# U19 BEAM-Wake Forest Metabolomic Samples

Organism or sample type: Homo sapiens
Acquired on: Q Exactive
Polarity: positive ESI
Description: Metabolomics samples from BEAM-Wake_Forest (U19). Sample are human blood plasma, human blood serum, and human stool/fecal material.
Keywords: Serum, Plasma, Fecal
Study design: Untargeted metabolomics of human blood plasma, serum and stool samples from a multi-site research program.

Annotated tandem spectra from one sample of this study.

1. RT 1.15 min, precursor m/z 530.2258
++++ (50-100%): 137.060 [C8H9O2+]	167.070 [C9H11O3+]
++ (4-15%): 138.063	168.074	173.025	192.998 [C5H5O8+]	243.120	256.717	303.123 [C17H19O5+]	315.123	362.164
ID: Likely formula C24H32O12 ([M+NH4]+, ion C24H36NO12+). Confidence 0.99.

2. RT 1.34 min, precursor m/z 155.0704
++++ (50-100%): 67.055 [C5H7+ loss of C3H4O3]	81.070 [C6H9+ loss of C2H2O3]	95.049 [C6H7O+ loss of C2H4O2]	97.065 [C6H9O+ loss of C2H2O2]	109.065 [C7H9O+ loss of CH2O2]	111.044 [C6H7O2+ loss of C2H4O]
+++ (15-50%): 72.937	79.054 [C6H7+ loss of C2H4O3]	83.049 [C5H7O+ loss of C3H4O2]	85.065 [C5H9O+ loss of C3H2O2]	93.070 [C7H9+ loss of CH2O3]	95.086	99.044 [C5H7O2+ loss of C3H4O]	109.101	111.081 [C7H11O+ loss of CO2]	113.964	127.076 [C7H11O2+ loss of CO]	137.060 [C8H9O2+ loss of H2O]	137.096	155.070 [C8H11O3+ precursor]
++ (4-15%): 55.018 [C3H3O+ loss of C5H8O2]	55.055 [C4H7+ loss of C4H4O3]	57.034 [C3H5O+ loss of C5H6O2]	65.039 [C5H5+ loss of C3H6O3]	69.070 [C5H9+ loss of C3H2O3]	71.049 [C4H7O+ loss of C4H4O2]	82.073	85.029 [C4H5O2+ loss of C4H6O]	91.054 [C7H7+ loss of CH2O2 + H2O]	96.053	110.068	112.048	119.049	129.055	131.975	139.076
ID: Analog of 2-(hydroxymethyl)benzoic acid (O=C(O)c1ccccc1CO); mass difference +2.0157, +H2. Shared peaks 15, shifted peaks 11. Ion C8H11O3+, neutral C8H10O3. The formula is firmer than the structure.

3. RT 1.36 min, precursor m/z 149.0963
++++ (50-100%): 105.034 [C7H5O+ loss of C3H8]	128.020
+++ (15-50%): 87.044	89.940	91.054 [C7H7+ loss of C3H6O]	93.070 [C7H9+ loss of C3H4O]	100.024	105.070 [C8H9+ loss of C2H4O]	107.086 [C8H11+ loss of C2H2O]	107.951	109.065 [C7H9O+ loss of C3H4]	110.009	121.101 [C9H13+ loss of CO]	123.081	130.967	131.086 [C10H11+ loss of H2O]	149.096 [C10H13O+ precursor]
++ (4-15%): 57.034 [C3H5O+ loss of C7H8]	79.054 [C6H7+ loss of C4H6O]	81.070 [C6H9+ loss of C4H4O]	82.014	84.045	86.993	89.060	95.049 [C6H7O+ loss of C4H6]	95.086 [C7H11+ loss of C3H2O]	105.003	105.963	106.037	107.049 [C7H7O+ loss of C3H6]	121.029	121.065 [C8H9O+ loss of C2H4]	122.019	122.060	133.065 [C9H9O+ loss of CH4]	146.030
ID: The ion is C10H13O+. Confidence 1.00.

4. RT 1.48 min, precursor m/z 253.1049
++++ (50-100%): 253.105 [C11H18NaO5+ precursor]
+++ (15-50%): 87.044 [C4H7O2+ loss of C7H11NaO3]	95.049 [C6H7O+ loss of C5H11NaO4]	99.044 [C5H7O2+ loss of C6H11NaO3]	109.065 [C7H9O+ loss of C4H9NaO4]
++ (4-15%): 71.049 [C4H7O+ loss of C7H11NaO4]	71.086 [C5H11+ loss of C6H7NaO5]	81.070 [C6H9+ loss of C5H9NaO5]	85.065 [C5H9O+ loss of C6H9NaO4]	90.091	93.070 [C7H9+ loss of C4H9NaO5]	96.044	113.060 [C6H9O2+ loss of C5H9NaO3]	121.037	121.065 [C8H9O+ loss of C3H9NaO4]	123.080	125.060 [C7H9O2+ loss of C4H9NaO3]	131.071 [C6H11O3+ loss of C5H7NaO2]	131.974	132.970	149.096 [C10H13O+ loss of CH5NaO4]	151.076 [C9H11O2+ loss of C2H7NaO3]	153.091 [C9H13O2+ loss of C2H5NaO3]	159.081 [C11H11O+ loss of H7NaO4]	163.075 [C10H11O2+ loss of CH7NaO3]	165.091 [C10H13O2+ loss of CH5NaO3]	168.995	177.092 [C11H13O2+ loss of H5NaO3]	206.173	207.066	211.196	211.941	219.123	229.928	235.229	237.075
ID: The ion is C11H18NaO5+. This ion alone may not settle the call. Confidence 0.93.

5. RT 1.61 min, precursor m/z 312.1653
++++ (50-100%): 85.029 [C4H5O2+]	145.050 [C6H9O4+ loss of C6H17NO4]
+++ (15-50%): 87.081 [C5H11O+]	97.028 [C5H5O2+]	127.039 [C6H7O3+ loss of C6H19NO5]
++ (4-15%): 61.029 [C2H5O2+]	69.034 [C4H5O+]	69.070 [C5H9+]	86.032	91.039 [C3H7O3+]	99.044 [C5H7O2+]	109.029 [C6H5O2+]	133.086 [C6H13O3+ loss of C6H13NO5]	146.053	163.060 [C6H11O5+ loss of C6H15NO3]
ID: Likely formula C12H22O8 ([M+NH4]+, ion C12H26NO8+). Confidence 0.98.

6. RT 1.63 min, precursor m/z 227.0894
++++ (50-100%): 113.964	165.091	167.070 [C9H11O3+ loss of H5NaO2]	183.102	227.089 [C9H16NaO5+ precursor]
+++ (15-50%): 81.070 [C6H9+ loss of C3H7NaO5]	83.049 [C5H7O+ loss of C4H9NaO4]	93.070 [C7H9+ loss of C2H7NaO5]	95.049 [C6H7O+ loss of C3H9NaO4]	95.086 [C7H11+ loss of C2H5NaO5]	99.044 [C5H7O2+ loss of C4H9NaO3]	101.060 [C5H9O2+ loss of C4H7NaO3]	109.065 [C7H9O+ loss of C2H7NaO4]	109.101 [C8H13+ loss of CH3NaO5]	119.086 [C9H11+ loss of H5NaO5]	121.101	123.081	125.060 [C7H9O2+ loss of C2H7NaO3]	137.060 [C8H9O2+ loss of CH7NaO3]	137.096	147.081	149.060 [C9H9O2+ loss of H7NaO3]	149.096	151.076 [C9H11O2+ loss of H5NaO3]	193.087
++ (4-15%): 85.065 [C5H9O+ loss of C4H7NaO4]	97.065 [C6H9O+ loss of C3H7NaO4]	105.070 [C8H9+ loss of CH7NaO5]	107.086 [C8H11+ loss of CH5NaO5]	111.081 [C7H11O+ loss of C2H5NaO4]	121.065 [C8H9O+ loss of CH7NaO4]	126.055	127.076 [C7H11O2+ loss of C2H5NaO3]	135.081 [C9H11O+ loss of H5NaO4]	175.076	191.107
ID: Likely formula C9H16O5 ([M+Na]+, ion C9H16NaO5+). This ion alone may not settle the call. Confidence 0.92.

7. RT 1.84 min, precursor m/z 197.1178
++++ (50-100%): 85.029 [C4H5O2+ loss of C7H12O]	95.049 [C6H7O+ loss of C5H10O2]	140.047 [C7H8O3+•]
+++ (15-50%): 71.049 [C4H7O+ loss of C7H10O2]	93.070 [C7H9+ loss of C4H8O3]	95.086 [C7H11+ loss of C4H6O3]	99.044 [C5H7O2+ loss of C6H10O]	107.049 [C7H7O+ loss of C4H10O2]	109.065 [C7H9O+ loss of C4H8O2]	109.101 [C8H13+ loss of C3H4O3]	121.065 [C8H9O+ loss of C3H8O2]	123.044 [C7H7O2+ loss of C4H10O]	127.039 [C6H7O3+ loss of C5H10]	135.081 [C9H11O+ loss of C2H6O2]	137.060 [C8H9O2+ loss of C3H8O]	137.097 [C9H13O+ loss of C2H4O2]	139.076 [C8H11O2+ loss of C3H6O]	145.050	153.091 [C9H13O2+ loss of C2H4O]	155.071 [C8H11O3+ loss of C3H6]	161.096 [C11H13O+ loss of 2 H2O]	179.107 [C11H15O2+ loss of H2O]	181.086 [C10H13O3+ loss of CH4]
++ (4-15%): 69.034 [C4H5O+ loss of C7H12O2]	81.070 [C6H9+ loss of C5H8O3]	91.054 [C7H7+ loss of C4H10O3]	97.028 [C5H5O2+ loss of C6H12O]	97.065 [C6H9O+ loss of C5H8O2]	107.086 [C8H11+ loss of C3H6O3]	111.081 [C7H11O+ loss of C4H6O2]	119.086 [C9H11+ loss of C2H6O3]	123.081	133.102 [C10H13+ loss of CH2O2 + H2O]	151.076 [C9H11O2+ loss of C2H6O]	151.112 [C10H15O+ loss of CH2O2]	163.076 [C10H11O2+ loss of CH6O]
ID: Formula only (level 4): ion C11H17O3+; adduct uncertain.

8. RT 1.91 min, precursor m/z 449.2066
++++ (50-100%): 86.097 [C5H12N+]	166.053 [C5H12NO3S+]
+++ (15-50%): 143.118 [C7H15N2O+]
++ (4-15%): 69.034 [C4H5O+]	74.024 [C2H4NO2+]	75.026 [C3H7S+]	87.100	97.029 [C5H5O2+]	114.055 [C5H8NO2+]	115.039 [C5H7O3+]	121.065 [C8H9O+]	133.050 [C5H9O4+]	149.027 [C5H9O3S+]	171.077 [C7H11N2O3+]	256.165 [C12H22N3O3+ loss of C6H11NO4S]	284.161 [C13H22N3O4+ loss of C5H11NO3S]
ID: Likely formula C18H32N4O7S ([M+H]+, ion C18H33N4O7S+). Likely class: Polypeptides. Confidence 0.94.
Chance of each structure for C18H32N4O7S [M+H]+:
- 0.06 CC(=O)NC(C)C(=O)NCC(=O)NC(CC(C)C)C(=O)NC(CCS(C)=O)C(=O)O (in silico)
- 0.04 CCC(C)C(NC(=O)CNC(=O)C(C)NC(C)=O)C(=O)NC(CCS(C)=O)C(=O)O (in silico)
- 0.90 other

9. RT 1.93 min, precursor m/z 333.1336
++++ (50-100%): 137.060 [C8H9O2+ loss of C10H12O4]	167.070 [C9H11O3+ loss of C9H10O3]
++ (4-15%): 138.063	149.060	168.074
ID: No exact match. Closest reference: Epiafzelechin Trimethyl Ether, COc1ccc(C2Oc3cc(OC)cc(OC)c3CC2O)cc1 ([M+H]+ 317.1384), shifted by +15.9949 (+O). 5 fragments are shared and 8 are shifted. Ion C18H21O6+, neutral C18H20O6. Treat the relationship as a lead only.

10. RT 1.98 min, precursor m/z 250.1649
++++ (50-100%): 197.118 [C11H17O3+ loss of 2 H2O + NH3]	215.128 [C11H19O4+ loss of H2O + NH3]
+++ (15-50%): 71.049 [C4H7O+ loss of C7H17NO4]	81.070 [C6H9+ loss of C5H15NO5]	109.065 [C7H9O+ loss of C4H15NO4]	111.081 [C7H11O+ loss of C4H13NO4]	127.112 [C8H15O+ loss of C3H9NO4]	133.102 [C10H13+ loss of CH11NO5]	137.097 [C9H13O+ loss of C2H11NO4]	151.112 [C10H15O+ loss of CH9NO4]	153.091 [C9H13O2+ loss of C2H11NO3]	155.107 [C9H15O2+ loss of C2H9NO3]	179.107 [C11H15O2+ loss of H9NO3]
++ (4-15%): 85.065 [C5H9O+ loss of C6H15NO4]	93.070 [C7H9+ loss of C4H15NO5]	95.049 [C6H7O+ loss of C5H17NO4]	95.086 [C7H11+ loss of C4H13NO5]	99.044 [C5H7O2+ loss of C6H17NO3]	107.086 [C8H11+ loss of C3H13NO5]	109.101 [C8H13+ loss of C3H11NO5]	119.086 [C9H11+ loss of C2H13NO5]	123.081	123.117 [C9H15+ loss of C2H9NO5]	125.060 [C7H9O2+ loss of C4H15NO3]	125.096 [C8H13O+ loss of C3H11NO4]	135.081 [C9H11O+ loss of C2H13NO4]	149.096 [C10H13O+ loss of CH11NO4]	151.076 [C9H11O2+ loss of C2H13NO3]	169.086 [C9H13O3+ loss of C2H11NO2]	169.123 [C10H17O2+ loss of CH7NO3]	177.092	179.071	187.097 [C9H15O4+ loss of C2H9NO]	198.121	213.112	214.116
ID: Likely formula C11H20O5 ([M+NH4]+, ion C11H24NO5+). Confidence 0.98.

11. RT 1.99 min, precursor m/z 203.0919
++++ (50-100%): 139.076 [C8H11O2+ loss of CH2O2 + H2O]
+++ (15-50%): 93.070 [C7H9+ loss of C2H6O5]	111.081 [C7H11O+ loss of C2H4O4]	167.070 [C9H11O3+ loss of 2 H2O]
++ (4-15%): 81.070 [C6H9+ loss of C3H6O5]	83.086 [C6H11+ loss of C3H4O5]	95.086 [C7H11+ loss of C2H4O5]	107.086 [C8H11+ loss of CH4O5]	121.065 [C8H9O+ loss of CH6O4]	121.101	123.081	140.079	156.138
ID: Likely formula C9H14O5 ([M+H]+, ion C9H15O5+). Confidence 0.86.

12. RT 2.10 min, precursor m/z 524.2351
++++ (50-100%): 185.081 [C9H13O4+]
+++ (15-50%): 213.112 [C11H17O4+]
++ (4-15%): 85.029 [C4H5O2+]	97.028 [C5H5O2+]	153.055 [C8H9O3+]	163.075 [C10H11O2+]	167.070 [C9H11O3+]	170.057	186.085	195.102 [C11H15O3+]
ID: Likely formula C22H34O13 ([M+NH4]+, ion C22H38NO13+). Confidence 0.99.

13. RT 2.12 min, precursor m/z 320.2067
++++ (50-100%): 209.118 [C12H17O3+ loss of C3H13NO3]	249.148 [C15H21O3+ loss of H9NO3]	267.159 [C15H23O4+ loss of 2 H2O + NH3]
+++ (15-50%): 70.065	95.049 [C6H7O+]	95.086 [C7H11+]	97.065 [C6H9O+]	99.044 [C5H7O2+]	101.060 [C5H9O2+]	107.086 [C8H11+]	109.065 [C7H9O+]	111.081 [C7H11O+]	121.101 [C9H13+ loss of C6H17NO6]	123.081	125.060 [C7H9O2+ loss of C8H21NO4]	125.096 [C8H13O+ loss of C7H17NO5]	139.076 [C8H11O2+ loss of C7H19NO4]	141.091 [C8H13O2+ loss of C7H17NO4]	153.091 [C9H13O2+ loss of C6H17NO4]	167.107 [C10H15O2+ loss of C5H15NO4]	191.107 [C12H15O2+ loss of C3H15NO4]	221.117 [C13H17O3+ loss of C2H13NO3]	223.133 [C13H19O3+ loss of C2H11NO3]	231.138 [C15H19O2+ loss of H11NO4]	239.128 [C13H19O4+ loss of C2H11NO2]	241.143 [C13H21O4+ loss of C2H9NO2]	257.138 [C13H21O5+ loss of C2H9NO]	267.123	268.163
++ (4-15%): 85.065 [C5H9O+]	137.096 [C9H13O+ loss of C6H17NO5]	161.096 [C11H13O+ loss of C4H17NO5]	183.102	189.128 [C13H17O+ loss of C2H13NO5]	239.164 [C14H23O3+ loss of CH7NO3]	250.152
ID: The ion is C15H30NO6+. Confidence 0.94.

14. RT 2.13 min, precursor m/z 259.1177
++++ (50-100%): 95.049 [C6H7O+ loss of C6H12O5]	99.044 [C5H7O2+ loss of C7H12O4]	139.076 [C8H11O2+ loss of C4H8O4]	179.107 [C11H15O2+ loss of CH4O4]
+++ (15-50%): 81.070 [C6H9+ loss of C6H10O6]	83.049 [C5H7O+ loss of C7H12O5]	93.070 [C7H9+ loss of C5H10O6]	95.086 [C7H11+ loss of C5H8O6]	97.065 [C6H9O+ loss of C6H10O5]	101.060 [C5H9O2+ loss of C7H10O4]	107.086 [C8H11+ loss of C4H8O6]	109.065 [C7H9O+ loss of C5H10O5]	111.081 [C7H11O+ loss of C5H8O5]	121.065 [C8H9O+ loss of C4H10O5]	123.081	125.096 [C8H13O+ loss of C4H6O5]	135.081 [C9H11O+ loss of C3H8O5]	137.096 [C9H13O+ loss of C3H6O5]	149.096 [C10H13O+ loss of C2H6O5]	153.091 [C9H13O2+ loss of C3H6O4]	161.096 [C11H13O+ loss of CH6O5]	165.091 [C10H13O2+ loss of C2H6O4]	167.070 [C9H11O3+ loss of C3H8O3]	181.086 [C10H13O3+ loss of C2H6O3]	197.118 [C11H17O3+ loss of CH2O3]	207.102	223.097 [C12H15O4+ loss of 2 H2O]	225.112	241.107 [C12H17O5+ loss of H2O]	259.118 [C12H19O6+ precursor]
++ (4-15%): 71.049 [C4H7O+ loss of C8H12O5]	79.054 [C6H7+ loss of C6H12O6]	147.081 [C10H11O+ loss of C2H8O5]	189.091	195.102 [C11H15O3+ loss of CH2O2 + H2O]	205.086 [C12H13O3+ loss of 3 H2O]
ID: The ion is C12H19O6+. Confidence 0.99.

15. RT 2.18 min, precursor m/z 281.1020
++++ (50-100%): 81.034 [C5H5O+]	221.081 [C12H13O4+ loss of C2H4O2]	263.091 [C14H15O5+ loss of H2O]
+++ (15-50%): 95.049 [C6H7O+ loss of C8H10O5]	99.044 [C5H7O2+ loss of C9H10O4]	191.071 [C11H11O3+ loss of C3H6O3]	204.079 [C12H12O3+•]	209.081 [C11H13O4+ loss of C3H4O2]	235.097 [C13H15O4+ loss of CH2O2]	281.101 [C14H17O6+ precursor]
++ (4-15%): 55.018 [C3H3O+]	93.070 [C7H9+ loss of C7H8O6]	97.029 [C5H5O2+ loss of C9H12O4]	109.065 [C7H9O+ loss of C7H8O5]	124.076	126.092	178.063	181.086 [C10H13O3+ loss of C4H4O3]	192.079	195.102 [C11H15O3+ loss of C3H2O3]	197.081 [C10H13O4+ loss of C4H4O2]	205.050 [C11H9O4+ loss of C3H8O2]	206.058 [C11H10O4+•]	207.102 [C12H15O3+ loss of C2H2O3]	219.065 [C12H11O4+ loss of C2H6O2]	219.101 [C13H15O3+ loss of CH2O3]	220.073 [C12H12O4+•]	222.084	223.097 [C12H15O4+ loss of C2H2O2]	234.089 [C13H14O4+•]	241.016	248.068	250.084	251.091 [C13H15O5+ loss of CH2O]	264.095	265.143
ID: Likely formula C14H16O6 ([M+H]+, ion C14H17O6+). Confidence 0.82.

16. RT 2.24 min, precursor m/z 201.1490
++++ (50-100%): 73.065 [C4H9O+ loss of C7H12O2]	95.086 [C7H11+ loss of C4H10O3]	97.065 [C6H9O+ loss of C5H12O2]	99.080 [C6H11O+ loss of C5H10O2]
+++ (15-50%): 71.049 [C4H7O+ loss of C7H14O2]	81.070 [C6H9+ loss of C5H12O3]	85.065 [C5H9O+ loss of C6H12O2]	93.070 [C7H9+ loss of C4H12O3]	137.133 [C10H17+ loss of CH2O2 + H2O]	165.128 [C11H17O+ loss of 2 H2O]	183.138 [C11H19O2+ loss of H2O]
++ (4-15%): 55.055 [C4H7+ loss of C7H14O3]	67.055 [C5H7+ loss of C6H14O3]	69.070 [C5H9+ loss of C6H12O3]	79.054 [C6H7+ loss of C5H14O3]	95.049 [C6H7O+ loss of C5H14O2]	96.089	98.068	99.044 [C5H7O2+ loss of C6H14O]	100.084	105.070 [C8H9+ loss of C3H12O3]	107.086 [C8H11+ loss of C3H10O3]	109.065 [C7H9O+ loss of C4H12O2]	109.101 [C8H13+ loss of C3H8O3]	111.081 [C7H11O+ loss of C4H10O2]	115.076 [C6H11O2+ loss of C5H10O]	121.101 [C9H13+ loss of C2H8O3]	123.081	123.117 [C9H15+ loss of C2H6O3]	127.076 [C7H11O2+ loss of C4H10O]	137.096 [C9H13O+ loss of C2H8O2]	147.117 [C11H15+ loss of 3 H2O]	153.127 [C10H17O+ loss of CH4O2]	165.091	183.102	184.142
ID: The ion is C11H21O3+. Confidence 1.00.

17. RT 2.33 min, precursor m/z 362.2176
++++ (50-100%): 123.044 [C7H7O2+]	165.091 [C10H13O2+ loss of C7H19NO5]
+++ (15-50%): 95.049 [C6H7O+]	97.065 [C6H9O+]	99.044 [C5H7O2+]	109.065 [C7H9O+]	116.071	120.081	123.081	125.060 [C7H9O2+]	137.096 [C9H13O+]	153.091 [C9H13O2+]	167.070 [C9H11O3+ loss of C8H21NO4]	183.102 [C10H15O3+ loss of C7H17NO4]	281.139 [C15H21O5+ loss of C2H11NO2]	291.159 [C17H23O4+ loss of H9NO3]	309.170 [C17H25O5+ loss of 2 H2O + NH3]
++ (4-15%): 83.049 [C5H7O+]	85.028 [C4H5O2+]	86.097	93.070 [C7H9+]	95.085 [C7H11+]	107.086 [C8H11+]	111.081 [C7H11O+]	125.096 [C8H13O+]	127.076 [C7H11O2+]	137.060 [C8H9O2+]	139.076 [C8H11O2+]	141.091 [C8H13O2+]	147.081 [C10H11O+]	149.096 [C10H13O+]	151.076 [C9H11O2+]	167.107 [C10H15O2+ loss of C7H17NO5]	209.117	225.112	293.175
ID: Likely formula C17H28O7 ([M+NH4]+, ion C17H32NO7+). Confidence 0.99.
Chance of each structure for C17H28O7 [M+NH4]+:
- 0.42 Monic acid A, CC(=CC(=O)O)CC1OCC(CC2OC2C(C)C(C)O)C(O)C1O
- 0.06 CC(=CC(=O)O)CC1(CC2OC2C(C)C(C)O)OCCC(O)C1O
- 0.52 other

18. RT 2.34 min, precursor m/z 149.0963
++++ (50-100%): 123.081	149.096 [C10H13O+ precursor]
+++ (15-50%): 93.070 [C7H9+ loss of C3H4O]	105.034 [C7H5O+ loss of C3H8]	105.070 [C8H9+ loss of C2H4O]	107.086 [C8H11+ loss of C2H2O]	121.101 [C9H13+ loss of CO]	128.020	131.086 [C10H11+ loss of H2O]
++ (4-15%): 67.055 [C5H7+ loss of C5H6O]	69.034 [C4H5O+ loss of C6H8]	73.065 [C4H9O+ loss of C6H4]	79.054 [C6H7+ loss of C4H6O]	82.014	89.060	91.054 [C7H7+ loss of C3H6O]	95.049 [C6H7O+ loss of C4H6]	95.086 [C7H11+ loss of C3H2O]	100.024	107.049 [C7H7O+ loss of C3H6]	109.065 [C7H9O+ loss of C3H4]	110.009	121.065 [C8H9O+ loss of C2H4]	130.967	133.065 [C9H9O+ loss of CH4]
+ (0-4%): 55.018 [C3H3O+ loss of C7H10]	59.050 [C3H7O+ loss of C7H6]	81.070 [C6H9+ loss of C4H4O]	86.993	87.044	105.003	106.037	108.089	129.070	132.089	133.101
ID: The ion is C10H13O+. Confidence 1.00.
